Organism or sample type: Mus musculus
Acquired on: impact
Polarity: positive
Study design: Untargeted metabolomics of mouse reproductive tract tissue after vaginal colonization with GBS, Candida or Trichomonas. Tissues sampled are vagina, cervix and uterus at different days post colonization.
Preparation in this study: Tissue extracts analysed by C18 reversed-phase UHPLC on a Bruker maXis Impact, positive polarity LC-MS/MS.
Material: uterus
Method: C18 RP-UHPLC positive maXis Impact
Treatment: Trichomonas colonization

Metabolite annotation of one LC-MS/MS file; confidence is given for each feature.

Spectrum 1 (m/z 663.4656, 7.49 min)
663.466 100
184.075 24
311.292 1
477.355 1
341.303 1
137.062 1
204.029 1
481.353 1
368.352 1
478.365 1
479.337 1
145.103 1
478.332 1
No confident match or formula.

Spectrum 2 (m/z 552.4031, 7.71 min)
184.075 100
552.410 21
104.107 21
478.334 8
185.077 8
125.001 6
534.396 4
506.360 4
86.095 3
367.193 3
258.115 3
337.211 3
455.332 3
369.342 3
Level 3: LPC 20:0 | C28H58NO7P | [M+H]+.
Peak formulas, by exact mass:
104.107 = C5H14NO+
125.001 = C2H6O4P+
478.334 = C24H49NO6P+ (C4H10O lost)
534.396 = C28H57NO6P+ (H2O lost)
552.410 = precursor

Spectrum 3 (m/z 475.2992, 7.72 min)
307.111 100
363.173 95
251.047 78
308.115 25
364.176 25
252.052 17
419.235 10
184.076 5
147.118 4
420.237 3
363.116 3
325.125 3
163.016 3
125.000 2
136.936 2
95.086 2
Ion C28H44O4P+, likely [M+H]+ of C28H43O4P; structure open.
Structure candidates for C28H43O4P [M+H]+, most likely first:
bis(2,4-ditert-butylphenyl) hydrogen phosphate, CC(C)(C)c1ccc(OP(=O)(O)Oc2ccc(C(C)(C)C)cc2C(C)(C)C)c(C(C)(C)C)c1, p=0.30
bis(2,6-ditert-butylphenyl) hydrogen phosphate, CC(C)(C)c1cccc(C(C)(C)C)c1OP(=O)(O)Oc1c(C(C)(C)C)cccc1C(C)(C)C, p=0.07
CC(C)(C)CC(C)(C)c1ccc(OP(=O)(O)Oc2ccc(C(C)(C)CC(C)(C)C)cc2)cc1, p=0.04
bis(3,5-ditert-butylphenyl) hydrogen phosphate, CC(C)(C)c1cc(OP(=O)(O)Oc2cc(C(C)(C)C)cc(C(C)(C)C)c2)cc(C(C)(C)C)c1, p=0.03
none of these, p=0.56
Peak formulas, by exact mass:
147.118 = C11H15+
251.047 = C12H12O4P+
307.111 = C16H20O4P+
363.173 = C20H28O4P+
419.235 = C24H36O4P+ (C4H8 lost)

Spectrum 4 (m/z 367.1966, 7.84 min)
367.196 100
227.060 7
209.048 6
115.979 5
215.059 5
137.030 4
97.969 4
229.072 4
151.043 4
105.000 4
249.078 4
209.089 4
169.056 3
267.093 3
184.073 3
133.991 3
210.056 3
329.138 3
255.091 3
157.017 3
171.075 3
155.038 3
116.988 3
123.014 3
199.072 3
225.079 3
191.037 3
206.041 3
No annotation.

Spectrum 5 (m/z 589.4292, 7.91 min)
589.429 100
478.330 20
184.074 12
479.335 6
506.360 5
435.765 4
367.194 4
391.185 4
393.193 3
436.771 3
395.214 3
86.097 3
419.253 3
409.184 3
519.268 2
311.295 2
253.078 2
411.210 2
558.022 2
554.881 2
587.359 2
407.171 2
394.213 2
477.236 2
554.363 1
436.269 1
Unknown.

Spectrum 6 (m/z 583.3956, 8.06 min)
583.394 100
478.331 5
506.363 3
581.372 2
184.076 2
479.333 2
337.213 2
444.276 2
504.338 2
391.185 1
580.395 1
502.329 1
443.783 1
Unassigned.

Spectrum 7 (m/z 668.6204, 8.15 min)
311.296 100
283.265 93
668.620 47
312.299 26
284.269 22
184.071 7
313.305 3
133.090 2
Ion formula probably C41H82NO5+.
Peak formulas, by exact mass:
283.265 = C18H35O2+
311.296 = C20H39O2+
668.620 = precursor

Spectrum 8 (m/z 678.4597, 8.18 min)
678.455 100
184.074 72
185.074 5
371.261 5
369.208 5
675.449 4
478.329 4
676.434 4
Not annotated.

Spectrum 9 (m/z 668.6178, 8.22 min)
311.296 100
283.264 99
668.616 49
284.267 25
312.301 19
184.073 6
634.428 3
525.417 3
Ion formula probably C41H82NO5+.
Peak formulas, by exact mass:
283.264 = C18H35O2+
311.296 = C20H39O2+
668.616 = precursor

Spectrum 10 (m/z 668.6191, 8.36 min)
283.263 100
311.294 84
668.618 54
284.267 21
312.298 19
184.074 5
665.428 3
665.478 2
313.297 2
Ion formula probably C41H82NO5+.
Peak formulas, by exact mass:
283.263 = C18H35O2+
311.294 = C20H39O2+

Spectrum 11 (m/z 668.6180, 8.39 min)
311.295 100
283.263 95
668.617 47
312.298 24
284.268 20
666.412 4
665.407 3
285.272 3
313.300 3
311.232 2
Ion formula probably C41H82NO5+.
Peak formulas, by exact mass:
283.263 = C18H35O2+
311.295 = C20H39O2+
668.617 = precursor
